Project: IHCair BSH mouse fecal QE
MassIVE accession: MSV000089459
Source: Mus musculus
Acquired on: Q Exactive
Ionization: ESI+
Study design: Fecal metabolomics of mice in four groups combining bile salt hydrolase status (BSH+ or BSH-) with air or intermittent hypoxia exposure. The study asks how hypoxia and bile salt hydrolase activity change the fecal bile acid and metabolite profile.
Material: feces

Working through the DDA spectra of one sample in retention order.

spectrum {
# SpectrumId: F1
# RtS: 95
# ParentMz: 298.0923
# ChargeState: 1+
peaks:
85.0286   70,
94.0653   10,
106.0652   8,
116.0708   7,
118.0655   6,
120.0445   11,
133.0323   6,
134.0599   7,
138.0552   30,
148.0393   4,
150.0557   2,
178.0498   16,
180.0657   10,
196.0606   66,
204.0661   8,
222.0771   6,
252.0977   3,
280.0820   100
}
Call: Ion C13H16NO7+, likely [M+H]+ of C13H15NO7; structure open. (p = 0.78).
Fragment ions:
280.0820 = C13H14NO6+
222.0771 = C11H12NO4+
204.0661 = C11H10NO3+
196.0606 = C9H10NO4+
180.0657 = C9H10NO3+
178.0498 = C9H8NO3+
138.0552 = C7H8NO2+
134.0599 = C8H8NO+
120.0445 = C7H6NO+
118.0655 = C8H8N+
116.0708 = C5H10NO2+
106.0652 = C7H8N+
94.0653 = C6H8N+
85.0286 = C4H5O2+

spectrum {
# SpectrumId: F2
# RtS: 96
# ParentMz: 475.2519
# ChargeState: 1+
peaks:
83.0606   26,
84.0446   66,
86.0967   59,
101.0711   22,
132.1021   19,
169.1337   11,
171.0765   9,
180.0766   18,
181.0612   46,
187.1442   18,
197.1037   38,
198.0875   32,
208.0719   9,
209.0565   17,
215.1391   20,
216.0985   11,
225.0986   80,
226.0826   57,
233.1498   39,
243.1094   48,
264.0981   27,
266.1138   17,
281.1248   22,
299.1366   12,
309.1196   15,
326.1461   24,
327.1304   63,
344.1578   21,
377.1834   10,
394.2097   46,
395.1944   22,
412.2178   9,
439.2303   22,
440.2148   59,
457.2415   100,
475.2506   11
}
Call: Ion C19H35N6O8+, likely [M+H]+ of C19H34N6O8; structure open. (p = 1.00).
Fragment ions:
475.2506 = precursor
457.2415 = C19H33N6O7+
440.2148 = C19H30N5O7+
439.2303 = C19H31N6O6+
412.2178 = C18H30N5O6+
395.1944 = C18H27N4O6+
394.2097 = C18H28N5O5+
377.1834 = C18H25N4O5+
344.1578 = C13H22N5O6+
327.1304 = C13H19N4O6+
326.1461 = C13H20N5O5+
266.1138 = C12H16N3O4+
243.1094 = C9H15N4O4+
233.1498 = C10H21N2O4+
226.0826 = C9H12N3O4+
225.0986 = C9H13N4O3+
216.0985 = C8H14N3O4+
215.1391 = C10H19N2O3+
208.0719 = C9H10N3O3+
198.0875 = C8H12N3O3+
197.1037 = C8H13N4O2+
187.1442 = C9H19N2O2+
181.0612 = C8H9N2O3+
180.0766 = C8H10N3O2+
171.0765 = C7H11N2O3+
169.1337 = C9H17N2O+
132.1021 = C6H14NO2+
101.0711 = C4H9N2O+
86.0967 = C5H12N+
84.0446 = C4H6NO+
83.0606 = C4H7N2+

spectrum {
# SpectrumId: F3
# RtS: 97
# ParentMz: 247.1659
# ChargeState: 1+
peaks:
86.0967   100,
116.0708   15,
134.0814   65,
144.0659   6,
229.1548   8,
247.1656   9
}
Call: Ion C11H23N2O4+, likely [M+H]+ of C11H22N2O4; structure open. Class: Carboxylic acids and derivatives. (p = 1.00).
Possible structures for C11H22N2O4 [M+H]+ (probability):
CCC(C)C(N)C(=O)NC(C(=O)OC)C(C)O (in silico): 10%
other: 90%
Fragment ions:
247.1656 = precursor
229.1548 = C11H21N2O3+
144.0659 = C6H10NO3+
134.0814 = C5H12NO3+
116.0708 = C5H10NO2+
86.0967 = C5H12N+

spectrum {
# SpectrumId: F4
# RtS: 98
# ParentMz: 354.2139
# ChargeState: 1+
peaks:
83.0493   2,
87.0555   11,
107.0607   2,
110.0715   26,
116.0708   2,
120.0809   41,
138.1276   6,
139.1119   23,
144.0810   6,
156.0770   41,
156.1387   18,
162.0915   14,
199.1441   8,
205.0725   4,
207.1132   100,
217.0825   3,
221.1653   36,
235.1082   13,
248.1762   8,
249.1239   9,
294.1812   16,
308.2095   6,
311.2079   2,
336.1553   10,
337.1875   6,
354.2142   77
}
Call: Best ion formula, uncertain: C16H28N5O4+. (p = 0.78).
Fragment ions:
354.2142 = precursor
337.1875 = C16H25N4O4+
308.2095 = C15H26N5O2+
294.1812 = C15H24N3O3+
249.1239 = C13H17N2O3+
248.1762 = C14H22N3O+
235.1082 = C12H15N2O3+
221.1653 = C13H21N2O+
207.1132 = C11H15N2O2+
199.1441 = C10H19N2O2+
162.0915 = C10H12NO+
156.1387 = C9H18NO+
156.0770 = C6H10N3O2+
144.0810 = C10H10N+
139.1119 = C9H15O+
138.1276 = C9H16N+
120.0809 = C8H10N+
110.0715 = C5H8N3+
87.0555 = C3H7N2O+

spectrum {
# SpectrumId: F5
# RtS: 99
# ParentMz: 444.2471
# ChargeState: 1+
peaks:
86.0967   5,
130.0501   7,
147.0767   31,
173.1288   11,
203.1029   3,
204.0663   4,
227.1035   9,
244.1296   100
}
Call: Ion C19H34N5O7+, likely [M+H]+ of C19H33N5O7; structure open. (p = 0.97).
Possible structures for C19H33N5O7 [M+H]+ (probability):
CCC(C)C(NC(=O)C(N)CO)C(=O)N1CCCC1C(=O)NC(CCC(N)=O)C(=O)O (in silico): 13%
CC(C)CC(NC(=O)C(N)CO)C(=O)N1CCCC1C(=O)NC(CCC(N)=O)C(=O)O (in silico): 6%
other: 81%
Fragment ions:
244.1296 = C10H18N3O4+
227.1035 = C10H15N2O4+
173.1288 = C8H17N2O2+
147.0767 = C5H11N2O3+
130.0501 = C5H8NO3+
86.0967 = C5H12N+

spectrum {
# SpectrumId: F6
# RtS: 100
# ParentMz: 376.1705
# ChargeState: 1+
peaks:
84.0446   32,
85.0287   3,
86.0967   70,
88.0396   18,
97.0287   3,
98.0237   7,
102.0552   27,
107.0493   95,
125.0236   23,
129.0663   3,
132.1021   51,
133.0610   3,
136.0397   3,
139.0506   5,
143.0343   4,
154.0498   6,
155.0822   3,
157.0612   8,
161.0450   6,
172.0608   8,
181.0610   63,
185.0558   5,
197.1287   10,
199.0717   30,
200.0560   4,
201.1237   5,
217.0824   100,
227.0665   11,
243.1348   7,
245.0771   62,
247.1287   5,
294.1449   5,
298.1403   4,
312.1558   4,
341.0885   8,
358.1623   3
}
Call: Ion C15H26N3O8+, likely [M+H]+ of C15H25N3O8; structure open. (p = 0.98).
Possible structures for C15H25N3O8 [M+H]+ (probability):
Asp-Glu-Leu, CC(C)CC(NC(=O)C(CCC(=O)O)NC(=O)C(N)CC(=O)O)C(=O)O: 10%
Asp-Glu-Ile, CCC(C)C(NC(=O)C(CCC(=O)O)NC(=O)C(N)CC(=O)O)C(=O)O: 7%
Glu-Asp-Ile, CCC(C)C(NC(=O)C(CC(=O)O)NC(=O)C(N)CCC(=O)O)C(=O)O: 4%
other: 79%
Fragment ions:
294.1449 = C14H20N3O4+
247.1287 = C10H19N2O5+
245.0771 = C9H13N2O6+
243.1348 = C11H19N2O4+
227.0665 = C9H11N2O5+
217.0824 = C8H13N2O5+
201.1237 = C9H17N2O3+
200.0560 = C8H10NO5+
199.0717 = C8H11N2O4+
197.1287 = C10H17N2O2+
185.0558 = C7H9N2O4+
181.0610 = C8H9N2O3+
172.0608 = C7H10NO4+
161.0450 = C6H9O5+
157.0612 = C6H9N2O3+
154.0498 = C7H8NO3+
143.0343 = C6H7O4+
139.0506 = C6H7N2O2+
132.1021 = C6H14NO2+
125.0236 = C6H5O3+
107.0493 = C7H7O+
102.0552 = C4H8NO2+
98.0237 = C4H4NO2+
88.0396 = C3H6NO2+
86.0967 = C5H12N+
84.0446 = C4H6NO+

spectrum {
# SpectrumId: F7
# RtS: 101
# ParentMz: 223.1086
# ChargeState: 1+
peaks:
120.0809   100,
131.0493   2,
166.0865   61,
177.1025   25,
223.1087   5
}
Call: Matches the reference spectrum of Glycyl-L-phenylalanine. Formula C11H14N2O3, ion [M+H]+, structure NCC(=O)NC(Cc1ccccc1)C(=O)O.
Fragment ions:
223.1087 = precursor
177.1025 = C10H13N2O+
166.0865 = C9H12NO2+ from *NC(Cc1ccccc1)C(=O)O
131.0493 = C9H7O+
120.0809 = C8H10N+ phenylalanine immonium

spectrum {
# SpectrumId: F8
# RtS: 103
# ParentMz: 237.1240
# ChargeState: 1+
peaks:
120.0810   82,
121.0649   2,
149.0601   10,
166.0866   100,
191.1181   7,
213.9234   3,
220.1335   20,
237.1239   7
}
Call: Ion C12H17N2O3+, likely [M+H]+ of C12H16N2O3; structure open. Class: Carboxylic acids and derivatives. (p = 0.99).
Possible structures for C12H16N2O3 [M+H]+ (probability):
Ala-phe, CC(N)C(=O)NC(Cc1ccccc1)C(=O)O: 30%
other: 70%
Fragment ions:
237.1239 = precursor
191.1181 = C11H15N2O+
166.0866 = C9H12NO2+
149.0601 = C9H9O2+
120.0810 = C8H10N+

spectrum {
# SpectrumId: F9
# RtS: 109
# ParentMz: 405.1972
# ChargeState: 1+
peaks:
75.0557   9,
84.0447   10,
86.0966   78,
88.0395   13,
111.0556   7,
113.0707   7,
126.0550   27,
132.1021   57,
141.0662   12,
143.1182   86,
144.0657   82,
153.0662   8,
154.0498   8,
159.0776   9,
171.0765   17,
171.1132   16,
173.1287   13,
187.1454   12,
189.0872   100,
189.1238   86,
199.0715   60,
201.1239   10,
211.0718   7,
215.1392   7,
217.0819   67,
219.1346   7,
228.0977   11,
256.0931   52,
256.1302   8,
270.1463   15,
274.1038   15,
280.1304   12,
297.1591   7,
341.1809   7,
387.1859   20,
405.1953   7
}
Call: Ion C16H29N4O8+, likely [M+H]+ of C16H28N4O8; structure open. (p = 0.99).
Fragment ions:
405.1953 = precursor
341.1809 = C15H25N4O5+
280.1304 = C13H18N3O4+
274.1038 = C10H16N3O6+
256.1302 = C11H18N3O4+
256.0931 = C10H14N3O5+
228.0977 = C9H14N3O4+
219.1346 = C9H19N2O4+
217.0819 = C8H13N2O5+
215.1392 = C10H19N2O3+
211.0718 = C9H11N2O4+
201.1239 = C9H17N2O3+
199.0715 = C8H11N2O4+
189.1238 = C8H17N2O3+
189.0872 = C7H13N2O4+
187.1454 = C9H19N2O2+
173.1287 = C8H17N2O2+
171.1132 = C8H15N2O2+
171.0765 = C7H11N2O3+
159.0776 = C6H11N2O3+
154.0498 = C7H8NO3+
153.0662 = C7H9N2O2+
144.0657 = C6H10NO3+
143.1182 = C7H15N2O+
141.0662 = C6H9N2O2+
132.1021 = C6H14NO2+
126.0550 = C6H8NO2+
113.0707 = C5H9N2O+
111.0556 = C5H7N2O+
88.0395 = C3H6NO2+
86.0966 = C5H12N+
84.0447 = C4H6NO+
75.0557 = C2H7N2O+

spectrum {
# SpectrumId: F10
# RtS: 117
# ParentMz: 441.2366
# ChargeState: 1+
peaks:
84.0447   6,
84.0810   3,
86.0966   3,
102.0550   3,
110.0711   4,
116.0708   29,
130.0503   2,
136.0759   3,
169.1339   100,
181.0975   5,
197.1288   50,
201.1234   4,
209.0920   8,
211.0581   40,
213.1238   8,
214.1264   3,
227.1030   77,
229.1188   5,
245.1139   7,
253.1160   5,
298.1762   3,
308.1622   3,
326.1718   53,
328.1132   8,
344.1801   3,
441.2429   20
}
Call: Ion C20H33N4O7+, likely [M+H]+ of C20H32N4O7; structure open. (p = 0.98).
Possible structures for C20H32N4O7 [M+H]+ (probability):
CC(C)C(NC(=O)C1CCCN1)C(=O)NC(CCC(=O)O)C(=O)N1CCCC1C(=O)O (in silico): 22%
other: 78%
Fragment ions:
328.1132 = C13H18N3O7+
326.1718 = C15H24N3O5+
245.1139 = C10H17N2O5+
229.1188 = C10H17N2O4+
227.1030 = C10H15N2O4+
213.1238 = C10H17N2O3+
209.0920 = C10H13N2O3+
201.1234 = C9H17N2O3+
197.1288 = C10H17N2O2+
181.0975 = C9H13N2O2+
169.1339 = C9H17N2O+
116.0708 = C5H10NO2+
84.0447 = C4H6NO+

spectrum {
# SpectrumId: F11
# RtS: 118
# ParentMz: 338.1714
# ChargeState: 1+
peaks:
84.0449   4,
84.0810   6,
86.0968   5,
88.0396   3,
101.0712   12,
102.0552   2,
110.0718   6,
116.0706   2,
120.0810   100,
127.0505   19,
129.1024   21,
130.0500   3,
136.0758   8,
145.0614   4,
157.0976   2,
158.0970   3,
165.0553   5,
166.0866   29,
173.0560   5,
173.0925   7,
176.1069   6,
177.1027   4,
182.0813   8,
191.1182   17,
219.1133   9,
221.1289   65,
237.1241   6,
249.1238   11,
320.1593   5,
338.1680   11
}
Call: Ion formula C16H24N3O5+; adduct and structure open. (p = 1.00).
Fragment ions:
338.1680 = precursor
249.1238 = C13H17N2O3+
237.1241 = C12H17N2O3+
221.1289 = C12H17N2O2+
219.1133 = C12H15N2O2+
191.1182 = C11H15N2O+
182.0813 = C9H12NO3+
177.1027 = C10H13N2O+
176.1069 = C11H14NO+
173.0925 = C7H13N2O3+
173.0560 = C6H9N2O4+
166.0866 = C9H12NO2+
165.0553 = C9H9O3+
136.0758 = C8H10NO+
129.1024 = C6H13N2O+
127.0505 = C5H7N2O2+
120.0810 = C8H10N+
110.0718 = C5H8N3+
101.0712 = C4H9N2O+
86.0968 = C5H12N+
84.0810 = C5H10N+
84.0449 = C4H6NO+

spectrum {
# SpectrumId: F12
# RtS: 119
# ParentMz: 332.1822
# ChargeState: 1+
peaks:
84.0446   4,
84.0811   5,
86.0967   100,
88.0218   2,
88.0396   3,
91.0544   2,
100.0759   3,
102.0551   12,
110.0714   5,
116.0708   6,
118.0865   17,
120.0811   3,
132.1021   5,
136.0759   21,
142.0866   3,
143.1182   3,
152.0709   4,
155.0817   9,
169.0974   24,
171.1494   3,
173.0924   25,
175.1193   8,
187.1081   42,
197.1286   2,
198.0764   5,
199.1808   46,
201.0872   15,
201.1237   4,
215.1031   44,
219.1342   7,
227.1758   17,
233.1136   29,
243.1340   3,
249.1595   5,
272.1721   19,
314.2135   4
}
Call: Ion C14H26N3O6+, likely [M+H]+ of C14H25N3O6; structure open. (p = 0.97).
Fragment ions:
233.1136 = C9H17N2O5+
227.1758 = C12H23N2O2+
219.1342 = C9H19N2O4+
215.1031 = C9H15N2O4+
201.1237 = C9H17N2O3+
201.0872 = C8H13N2O4+
199.1808 = C11H23N2O+
198.0764 = C9H12NO4+
187.1081 = C8H15N2O3+
173.0924 = C7H13N2O3+
169.0974 = C8H13N2O2+
155.0817 = C7H11N2O2+
152.0709 = C8H10NO2+
136.0759 = C8H10NO+
132.1021 = C6H14NO2+
118.0865 = C5H12NO2+
116.0708 = C5H10NO2+
110.0714 = C5H8N3+
102.0551 = C4H8NO2+
86.0967 = C5H12N+
84.0811 = C5H10N+
84.0446 = C4H6NO+

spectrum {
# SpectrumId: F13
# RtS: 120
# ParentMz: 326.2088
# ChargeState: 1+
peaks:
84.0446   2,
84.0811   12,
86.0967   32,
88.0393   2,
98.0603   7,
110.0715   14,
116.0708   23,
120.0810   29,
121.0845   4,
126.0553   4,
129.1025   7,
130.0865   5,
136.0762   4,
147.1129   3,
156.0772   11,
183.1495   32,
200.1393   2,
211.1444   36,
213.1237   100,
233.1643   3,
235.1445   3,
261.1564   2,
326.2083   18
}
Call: Ion C16H28N3O4+, likely [M+H]+ of C16H27N3O4; structure open. Class: Polypeptides. (p = 0.92).
Possible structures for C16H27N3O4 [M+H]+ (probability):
Ile-Pro-Pro, CCC(C)C(N)C(=O)N1CCCC1C(=O)N1CCCC1C(=O)O: 47%
Leu-Pro-Pro, CC(C)CC(N)C(=O)N1CCCC1C(=O)N1CCCC1C(=O)O: 32%
other: 21%
Fragment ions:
326.2083 = precursor
213.1237 = C10H17N2O3+
211.1444 = C11H19N2O2+
183.1495 = C10H19N2O+
156.0772 = C6H10N3O2+
130.0865 = C6H12NO2+
129.1025 = C6H13N2O+
120.0810 = C8H10N+
116.0708 = C5H10NO2+
110.0715 = C5H8N3+
98.0603 = C5H8NO+
86.0967 = C5H12N+
84.0811 = C5H10N+

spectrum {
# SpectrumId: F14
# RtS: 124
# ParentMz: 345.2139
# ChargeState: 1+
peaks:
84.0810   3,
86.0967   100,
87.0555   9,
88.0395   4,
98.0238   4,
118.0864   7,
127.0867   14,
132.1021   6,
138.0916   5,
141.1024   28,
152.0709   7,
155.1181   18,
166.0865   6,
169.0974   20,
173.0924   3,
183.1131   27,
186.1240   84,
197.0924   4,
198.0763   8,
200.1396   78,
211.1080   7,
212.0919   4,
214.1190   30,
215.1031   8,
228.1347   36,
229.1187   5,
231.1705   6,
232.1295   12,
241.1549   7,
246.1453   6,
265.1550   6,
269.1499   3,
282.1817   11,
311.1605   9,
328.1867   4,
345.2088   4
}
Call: Ion C15H29N4O5+, likely [M+H]+ of C15H28N4O5; structure open. (p = 0.96).
Fragment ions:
328.1867 = C15H26N3O5+
282.1817 = C14H24N3O3+
265.1550 = C14H21N2O3+
246.1453 = C10H20N3O4+
241.1549 = C12H21N2O3+
232.1295 = C9H18N3O4+
231.1705 = C11H23N2O3+
229.1187 = C10H17N2O4+
228.1347 = C10H18N3O3+
215.1031 = C9H15N2O4+
214.1190 = C9H16N3O3+
211.1080 = C10H15N2O3+
200.1396 = C9H18N3O2+
198.0763 = C9H12NO4+
197.0924 = C9H13N2O3+
186.1240 = C8H16N3O2+
183.1131 = C9H15N2O2+
169.0974 = C8H13N2O2+
166.0865 = C9H12NO2+
155.1181 = C8H15N2O+
152.0709 = C8H10NO2+
141.1024 = C7H13N2O+
138.0916 = C8H12NO+
132.1021 = C6H14NO2+
127.0867 = C6H11N2O+
118.0864 = C5H12NO2+
98.0238 = C4H4NO2+
87.0555 = C3H7N2O+
86.0967 = C5H12N+

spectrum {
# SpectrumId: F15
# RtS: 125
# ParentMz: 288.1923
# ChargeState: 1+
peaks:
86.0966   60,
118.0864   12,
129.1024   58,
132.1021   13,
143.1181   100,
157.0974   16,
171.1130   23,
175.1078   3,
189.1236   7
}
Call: Ion C13H26N3O4+, likely [M+H]+ of C13H25N3O4; structure open. (p = 0.98).
Possible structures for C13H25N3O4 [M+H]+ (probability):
Gly-Ile-Val, CCC(C)C(NC(=O)CN)C(=O)NC(C(=O)O)C(C)C: 23%
Gly-Leu-Val, CC(C)CC(NC(=O)CN)C(=O)NC(C(=O)O)C(C)C: 7%
other: 70%
Fragment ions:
189.1236 = C8H17N2O3+
171.1130 = C8H15N2O2+
157.0974 = C7H13N2O2+
143.1181 = C7H15N2O+
132.1021 = C6H14NO2+
129.1024 = C6H13N2O+
118.0864 = C5H12NO2+
86.0966 = C5H12N+

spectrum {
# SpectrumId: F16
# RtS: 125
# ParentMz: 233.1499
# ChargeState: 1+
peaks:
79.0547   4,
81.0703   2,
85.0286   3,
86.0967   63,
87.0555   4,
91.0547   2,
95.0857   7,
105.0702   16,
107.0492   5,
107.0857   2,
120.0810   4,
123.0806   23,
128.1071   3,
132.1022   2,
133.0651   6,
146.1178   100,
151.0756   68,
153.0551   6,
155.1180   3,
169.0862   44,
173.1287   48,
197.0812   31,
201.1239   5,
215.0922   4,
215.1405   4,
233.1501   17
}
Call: Ion formula C10H21N2O4+; adduct and structure open. (p = 0.99).
Fragment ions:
233.1501 = precursor
201.1239 = C9H17N2O3+
173.1287 = C8H17N2O2+
169.0862 = C9H13O3+
151.0756 = C9H11O2+
146.1178 = C7H16NO2+
133.0651 = C9H9O+
123.0806 = C8H11O+
107.0492 = C7H7O+
105.0702 = C8H9+
95.0857 = C7H11+
87.0555 = C3H7N2O+
86.0967 = C5H12N+

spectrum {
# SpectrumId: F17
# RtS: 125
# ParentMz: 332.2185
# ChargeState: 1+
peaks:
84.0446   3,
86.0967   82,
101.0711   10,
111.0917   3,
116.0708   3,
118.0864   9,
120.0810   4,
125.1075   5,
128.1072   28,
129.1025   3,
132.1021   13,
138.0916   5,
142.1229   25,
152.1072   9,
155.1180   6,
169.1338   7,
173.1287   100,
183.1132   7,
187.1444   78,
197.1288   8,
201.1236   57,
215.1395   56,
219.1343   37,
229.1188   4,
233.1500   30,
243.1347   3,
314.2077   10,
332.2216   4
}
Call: Ion C15H30N3O5+, likely [M+H]+ of C15H29N3O5; structure open. (p = 0.99).
Possible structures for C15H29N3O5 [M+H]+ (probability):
Val-Thr-Ile, CCC(C)C(NC(=O)C(NC(=O)C(N)C(C)C)C(C)O)C(=O)O: 8%
Val-Thr-Leu, CC(C)CC(NC(=O)C(NC(=O)C(N)C(C)C)C(C)O)C(=O)O: 6%
other: 86%
Fragment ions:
332.2216 = precursor
314.2077 = C15H28N3O4+
233.1500 = C10H21N2O4+
229.1188 = C10H17N2O4+
219.1343 = C9H19N2O4+
215.1395 = C10H19N2O3+
201.1236 = C9H17N2O3+
197.1288 = C10H17N2O2+
187.1444 = C9H19N2O2+
183.1132 = C9H15N2O2+
173.1287 = C8H17N2O2+
169.1338 = C9H17N2O+
155.1180 = C8H15N2O+
152.1072 = C9H14NO+
142.1229 = C8H16NO+
138.0916 = C8H12NO+
132.1021 = C6H14NO2+
128.1072 = C7H14NO+
125.1075 = C7H13N2+
120.0810 = C8H10N+
118.0864 = C5H12NO2+
101.0711 = C4H9N2O+
86.0967 = C5H12N+

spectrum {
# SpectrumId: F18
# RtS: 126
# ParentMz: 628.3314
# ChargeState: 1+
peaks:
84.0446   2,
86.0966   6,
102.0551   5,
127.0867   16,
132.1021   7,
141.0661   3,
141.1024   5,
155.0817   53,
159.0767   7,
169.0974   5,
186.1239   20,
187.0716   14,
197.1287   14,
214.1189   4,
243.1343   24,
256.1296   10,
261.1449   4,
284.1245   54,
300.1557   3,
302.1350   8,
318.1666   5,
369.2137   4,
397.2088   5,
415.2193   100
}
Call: Ion C27H46N7O10+, likely [M+H]+ of C27H45N7O10; structure open. (p = 0.97).
Possible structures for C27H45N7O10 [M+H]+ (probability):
CCC(C)C(NC(=O)C(CCC(=O)O)NC(=O)CNC(=O)C1CCCN1C(=O)C(NC(=O)C(N)CC(N)=O)C(C)C)C(=O)O (in silico): 8%
CC(C)CC(NC(=O)C(CCC(=O)O)NC(=O)CNC(=O)C1CCCN1C(=O)C(NC(=O)C(N)CC(N)=O)C(C)C)C(=O)O (in silico): 3%
other: 89%
Fragment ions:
415.2193 = C18H31N4O7+
302.1350 = C12H20N3O6+
284.1245 = C12H18N3O5+
256.1296 = C11H18N3O4+
243.1343 = C11H19N2O4+
214.1189 = C9H16N3O3+
197.1287 = C10H17N2O2+
187.0716 = C7H11N2O4+
186.1239 = C8H16N3O2+
169.0974 = C8H13N2O2+
159.0767 = C6H11N2O3+
155.0817 = C7H11N2O2+
141.1024 = C7H13N2O+
132.1021 = C6H14NO2+
127.0867 = C6H11N2O+
102.0551 = C4H8NO2+
86.0966 = C5H12N+
